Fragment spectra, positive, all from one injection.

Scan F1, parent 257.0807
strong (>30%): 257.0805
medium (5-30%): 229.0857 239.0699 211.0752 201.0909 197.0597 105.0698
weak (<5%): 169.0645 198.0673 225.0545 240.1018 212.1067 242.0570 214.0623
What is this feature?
Composition C15H13O4+; not identified further. Confidence 1.00. RT 233 s.
Peaks:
- 105.0698 C8H9+
- 169.0645 C12H9O+ loss of C3H4O3
- 197.0597 C13H9O2+ loss of C2H4O2
- 198.0673 C13H10O2+•
- 201.0909 C13H13O2+ loss of C2O2
- 211.0752 C14H11O2+ loss of CH2O2
- 214.0623 C13H10O3+•
- 225.0545 C14H9O3+ loss of CH4O
- 229.0857 C14H13O3+ loss of CO
- 239.0699 C15H11O3+ loss of H2O
- 242.0570 C14H10O4+•
- 257.0805 C15H13O4+ (precursor)

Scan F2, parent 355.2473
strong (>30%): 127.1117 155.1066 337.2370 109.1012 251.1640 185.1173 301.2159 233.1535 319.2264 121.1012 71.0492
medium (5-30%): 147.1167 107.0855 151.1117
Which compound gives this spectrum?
Composition C20H35O5+; not identified further. Confidence 0.99. RT 229 s.
Peaks:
- 71.0492 C4H7O+
- 107.0855 C8H11+
- 109.1012 C8H13+
- 127.1117 C8H15O+
- 147.1167 C11H15+
- 151.1117 C10H15O+
- 155.1066 C9H15O2+
- 185.1173 C10H17O3+
- 251.1640 C15H23O3+
- 301.2159 C20H29O2+ loss of 3 H2O
- 319.2264 C20H31O3+ loss of 2 H2O
- 337.2370 C20H33O4+ loss of H2O

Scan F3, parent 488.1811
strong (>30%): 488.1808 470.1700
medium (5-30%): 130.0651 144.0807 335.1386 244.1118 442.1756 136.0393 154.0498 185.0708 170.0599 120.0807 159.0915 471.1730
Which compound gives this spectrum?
Ion C27H26N3O6+, likely [M+H]+ of C27H25N3O6; structure open. Likely class: Carboxylic acids and derivatives. Confidence 0.98. RT 236 s.
Peaks:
- 120.0807 C8H10N+
- 130.0651 C9H8N+
- 136.0393 C7H6NO2+
- 144.0807 C10H10N+
- 154.0498 C7H8NO3+
- 159.0915 C10H11N2+
- 170.0599 C11H8NO+
- 185.0708 C11H9N2O+
- 244.1118 C18H14N+
- 335.1386 C20H19N2O3+
- 442.1756 C26H24N3O4+ loss of CH2O2
- 470.1700 C27H24N3O5+ loss of H2O
- 488.1808 C27H26N3O6+ (precursor)

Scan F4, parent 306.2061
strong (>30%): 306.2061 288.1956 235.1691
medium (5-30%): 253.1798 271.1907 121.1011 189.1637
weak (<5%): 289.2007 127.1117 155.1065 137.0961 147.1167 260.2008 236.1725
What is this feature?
Composition C18H28NO3+; not identified further. Confidence 1.00. RT 226 s.
Peaks:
- 127.1117 C8H15O+
- 137.0961 C9H13O+
- 147.1167 C11H15+
- 155.1065 C9H15O2+
- 189.1637 C14H21+
- 235.1691 C15H23O2+ loss of C3H5NO
- 253.1798 C15H25O3+ loss of C3H3N
- 260.2008 C17H26NO+ loss of CH2O2
- 288.1956 C18H26NO2+ loss of H2O
- 306.2061 C18H28NO3+ (precursor)

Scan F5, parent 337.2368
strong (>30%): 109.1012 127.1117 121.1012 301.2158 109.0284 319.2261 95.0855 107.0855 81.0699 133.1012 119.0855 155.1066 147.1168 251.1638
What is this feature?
Composition C20H33O4+; not identified further. Confidence 1.00. RT 229 s.
Peaks:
- 81.0699 C6H9+
- 95.0855 C7H11+
- 107.0855 C8H11+
- 109.0284 C6H5O2+
- 109.1012 C8H13+
- 119.0855 C9H11+
- 127.1117 C8H15O+
- 133.1012 C10H13+
- 147.1168 C11H15+
- 155.1066 C9H15O2+
- 251.1638 C15H23O3+ loss of C5H10O
- 301.2158 C20H29O2+ loss of 2 H2O
- 319.2261 C20H31O3+ loss of H2O

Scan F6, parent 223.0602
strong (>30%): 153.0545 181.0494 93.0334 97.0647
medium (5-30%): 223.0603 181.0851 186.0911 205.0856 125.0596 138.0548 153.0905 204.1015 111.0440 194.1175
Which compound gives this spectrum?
Composition C11H11O5+; not identified further. Confidence 1.00. RT 241 s.
Peaks:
- 93.0334 C6H5O+
- 111.0440 C6H7O2+
- 125.0596 C7H9O2+ loss of C4H2O3
- 153.0545 C8H9O3+ loss of C3H2O2
- 181.0494 C9H9O4+ loss of C2H2O
- 223.0603 C11H11O5+ (precursor)

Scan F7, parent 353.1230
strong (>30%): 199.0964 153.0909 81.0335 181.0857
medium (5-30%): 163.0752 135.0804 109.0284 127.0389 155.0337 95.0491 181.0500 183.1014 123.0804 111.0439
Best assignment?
Composition C17H21O8+; not identified further. Confidence 0.93. RT 226 s.
Peaks:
- 81.0335 C5H5O+
- 95.0491 C6H7O+
- 109.0284 C6H5O2+
- 111.0439 C6H7O2+
- 123.0804 C8H11O+
- 127.0389 C6H7O3+
- 135.0804 C9H11O+
- 153.0909 C9H13O2+
- 155.0337 C7H7O4+
- 163.0752 C10H11O2+
- 181.0500 C9H9O4+
- 181.0857 C10H13O3+
- 183.1014 C10H15O3+
- 199.0964 C10H15O4+

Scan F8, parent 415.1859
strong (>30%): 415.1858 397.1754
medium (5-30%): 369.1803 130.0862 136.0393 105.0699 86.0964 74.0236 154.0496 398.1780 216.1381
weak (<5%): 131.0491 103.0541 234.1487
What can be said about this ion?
Ion C22H27N2O6+, likely [M+H]+ of C22H26N2O6; structure open. Confidence 0.98. RT 221 s.
Peaks:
- 74.0236 C2H4NO2+
- 86.0964 C5H12N+
- 103.0541 C8H7+
- 105.0699 C8H9+
- 130.0862 C6H12NO2+
- 131.0491 C9H7O+
- 136.0393 C7H6NO2+
- 154.0496 C7H8NO3+
- 216.1381 C14H18NO+
- 234.1487 C14H20NO2+
- 369.1803 C21H25N2O4+ loss of CH2O2
- 397.1754 C22H25N2O5+ loss of H2O
- 415.1858 C22H27N2O6+ (precursor)

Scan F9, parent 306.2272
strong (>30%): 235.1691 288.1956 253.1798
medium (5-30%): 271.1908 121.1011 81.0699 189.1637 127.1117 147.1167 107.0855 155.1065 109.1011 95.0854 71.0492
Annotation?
Ion C15H32NO5+, likely [M+NH4]+ of C15H28O5; structure open. Confidence 0.97. RT 228 s.
Peaks:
- 71.0492 C4H7O+
- 81.0699 C6H9+
- 95.0854 C7H11+
- 107.0855 C8H11+
- 109.1011 C8H13+
- 127.1117 C8H15O+
- 147.1167 C11H15+
- 155.1065 C9H15O2+
- 189.1637 C14H21+
- 235.1691 C15H23O2+ loss of H9NO3
- 253.1798 C15H25O3+ loss of 2 H2O + NH3
- 271.1908 C15H27O4+ loss of H2O + NH3

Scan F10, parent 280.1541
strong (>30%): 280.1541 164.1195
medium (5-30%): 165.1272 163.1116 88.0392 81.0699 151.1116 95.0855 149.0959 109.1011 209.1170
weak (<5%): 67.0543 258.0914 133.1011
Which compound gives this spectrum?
Composition C15H22NO4+; not identified further. Confidence 0.98. RT 226 s.
Peaks:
- 67.0543 C5H7+
- 81.0699 C6H9+
- 88.0392 C3H6NO2+
- 95.0855 C7H11+
- 109.1011 C8H13+
- 133.1011 C10H13+
- 149.0959 C10H13O+
- 151.1116 C10H15O+
- 163.1116 C11H15O+
- 164.1195 C11H16O+•
- 165.1272 C11H17O+
- 209.1170 C12H17O3+ loss of C3H5NO
- 280.1541 C15H22NO4+ (precursor)

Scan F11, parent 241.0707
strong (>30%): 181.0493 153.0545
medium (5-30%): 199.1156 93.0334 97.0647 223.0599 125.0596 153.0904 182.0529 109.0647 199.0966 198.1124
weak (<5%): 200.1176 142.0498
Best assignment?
Composition C11H13O6+; not identified further. Confidence 1.00. RT 241 s.
Peaks:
- 93.0334 C6H5O+
- 97.0647 C6H9O+
- 109.0647 C7H9O+
- 125.0596 C7H9O2+
- 153.0545 C8H9O3+ loss of C3H4O3
- 153.0904 C9H13O2+ loss of C2O4
- 181.0493 C9H9O4+ loss of C2H4O2
- 223.0599 C11H11O5+ loss of H2O

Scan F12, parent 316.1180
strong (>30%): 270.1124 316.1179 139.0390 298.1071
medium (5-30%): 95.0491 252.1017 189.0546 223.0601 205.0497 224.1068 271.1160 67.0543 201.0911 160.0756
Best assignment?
Ion C17H18NO5+, likely [M+H]+ of C17H17NO5; structure open. Confidence 0.90. RT 223 s.
Peaks:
- 67.0543 C5H7+
- 95.0491 C6H7O+
- 139.0390 C7H7O3+
- 160.0756 C10H10NO+
- 189.0546 C11H9O3+
- 201.0911 C13H13O2+
- 205.0497 C11H9O4+
- 223.0601 C11H11O5+ loss of C6H7N
- 224.1068 C15H14NO+ loss of C2H4O4
- 252.1017 C16H14NO2+ loss of CH2O2 + H2O
- 270.1124 C16H16NO3+ loss of CH2O2
- 298.1071 C17H16NO4+ loss of H2O
- 316.1179 C17H18NO5+ (precursor)

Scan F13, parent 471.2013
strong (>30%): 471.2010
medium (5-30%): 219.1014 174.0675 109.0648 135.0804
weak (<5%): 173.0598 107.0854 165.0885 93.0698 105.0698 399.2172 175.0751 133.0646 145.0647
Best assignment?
Composition C26H31O8+; not identified further. Confidence 0.99. RT 237 s.
Peaks:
- 93.0698 C7H9+
- 105.0698 C8H9+
- 107.0854 C8H11+
- 109.0648 C7H9O+
- 133.0646 C9H9O+
- 135.0804 C9H11O+
- 145.0647 C10H9O+
- 173.0598 C11H9O2+
- 174.0675 C11H10O2+•
- 175.0751 C11H11O2+
- 219.1014 C13H15O3+
- 399.2172 C24H31O5+ loss of C2O3
- 471.2010 C26H31O8+ (precursor)

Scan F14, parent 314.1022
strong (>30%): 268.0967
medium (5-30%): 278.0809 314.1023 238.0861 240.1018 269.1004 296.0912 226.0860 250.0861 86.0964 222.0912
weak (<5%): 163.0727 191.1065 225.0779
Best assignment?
Ion C17H16NO5+, likely [M+H]+ of C17H15NO5; structure open. Confidence 0.92. RT 236 s.
Peaks:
- 222.0912 C15H12NO+ loss of C2H4O4
- 226.0860 C14H12NO2+ loss of C3H4O3
- 238.0861 C15H12NO2+ loss of C2H4O3
- 240.1018 C15H14NO2+ loss of C2H2O3
- 250.0861 C16H12NO2+ loss of CH2O2 + H2O
- 268.0967 C16H14NO3+ loss of CH2O2
- 278.0809 C17H12NO3+ loss of 2 H2O
- 296.0912 C17H14NO4+ loss of H2O
- 314.1023 C17H16NO5+ (precursor)

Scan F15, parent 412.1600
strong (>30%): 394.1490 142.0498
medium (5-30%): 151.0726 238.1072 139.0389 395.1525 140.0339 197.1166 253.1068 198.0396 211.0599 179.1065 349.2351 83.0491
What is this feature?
Ion C19H26NO9+, likely [M+H]+ of C19H25NO9; structure open. Confidence 0.91. RT 235 s.
Peaks:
- 83.0491 C5H7O+
- 139.0389 C7H7O3+
- 140.0339 C6H6NO3+
- 142.0498 C6H8NO3+
- 179.1065 C11H15O2+
- 197.1166 C11H17O3+
- 198.0396 C8H8NO5+
- 211.0599 C10H11O5+
- 238.1072 C12H16NO4+
- 253.1068 C13H17O5+
- 394.1490 C19H24NO8+ loss of H2O

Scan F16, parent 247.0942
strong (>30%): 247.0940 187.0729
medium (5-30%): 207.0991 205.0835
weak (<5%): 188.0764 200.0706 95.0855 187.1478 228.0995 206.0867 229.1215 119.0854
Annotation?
Ion C12H16NaO4+, likely [M+Na]+ of C12H16O4; structure open. Confidence 0.96. RT 228 s.
Peaks:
- 187.0729 C10H12NaO2+ loss of C2H4O2
- 205.0835 C10H14NaO3+ loss of C2H2O
- 247.0940 C12H16NaO4+ (precursor)

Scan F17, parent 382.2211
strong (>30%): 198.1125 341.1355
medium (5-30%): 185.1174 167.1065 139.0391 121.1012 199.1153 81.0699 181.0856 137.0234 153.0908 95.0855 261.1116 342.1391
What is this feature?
Composition C20H32NO6+; not identified further. Confidence 0.96. RT 237 s.
Peaks:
- 81.0699 C6H9+
- 95.0855 C7H11+
- 137.0234 C7H5O3+
- 139.0391 C7H7O3+
- 153.0908 C9H13O2+
- 167.1065 C10H15O2+
- 181.0856 C10H13O3+
- 185.1174 C10H17O3+
- 198.1125 C10H16NO3+

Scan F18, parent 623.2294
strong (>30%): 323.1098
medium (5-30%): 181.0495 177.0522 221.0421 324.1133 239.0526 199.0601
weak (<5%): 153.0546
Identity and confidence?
Composition C28H40NaO14+; not identified further. Confidence 0.94. RT 231 s.
Peaks:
- 153.0546 C8H9O3+
- 177.0522 C8H10NaO3+
- 181.0495 C9H9O4+
- 199.0601 C9H11O5+
- 221.0421 C9H10NaO5+
- 239.0526 C9H12NaO6+
- 323.1098 C14H20NaO7+

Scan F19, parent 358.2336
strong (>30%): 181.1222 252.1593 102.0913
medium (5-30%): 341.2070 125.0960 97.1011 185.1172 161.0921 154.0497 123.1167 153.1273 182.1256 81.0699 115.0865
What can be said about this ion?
Ion C17H32N3O5+, likely [M+NH4]+ of C17H28N2O5; structure open. Confidence 0.92. RT 231 s.
Peaks:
- 81.0699 C6H9+
- 97.1011 C7H13+
- 102.0913 C5H12NO+
- 115.0865 C5H11N2O+
- 123.1167 C9H15+
- 125.0960 C8H13O+
- 153.1273 C10H17O+
- 154.0497 C7H8NO3+
- 161.0921 C6H13N2O3+
- 181.1222 C11H17O2+
- 185.1172 C10H17O3+
- 252.1593 C14H22NO3+
- 341.2070 C17H29N2O5+ loss of NH3

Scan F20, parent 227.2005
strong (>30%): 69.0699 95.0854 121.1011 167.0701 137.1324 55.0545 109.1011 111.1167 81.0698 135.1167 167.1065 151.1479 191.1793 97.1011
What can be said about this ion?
Ion C14H27O2+, likely [M+H]+ of C14H26O2; structure open. Confidence 0.93. RT 236 s.
Peaks:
- 55.0545 C4H7+
- 69.0699 C5H9+
- 81.0698 C6H9+
- 95.0854 C7H11+
- 97.1011 C7H13+
- 109.1011 C8H13+
- 111.1167 C8H15+
- 137.1324 C10H17+ loss of C4H10O2
- 151.1479 C11H19+ loss of C3H8O2
- 191.1793 C14H23+ loss of 2 H2O

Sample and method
Sample origin: Alternaria
Acquired on: Q Exactive
Run details: time: 3 weeks; material: fungal culture extract; extract: ethyl acetate; method: C18 reverse phase, positive ESI, Q Exactive
Project: Chemical and Genetic Fungal Diversity
Repository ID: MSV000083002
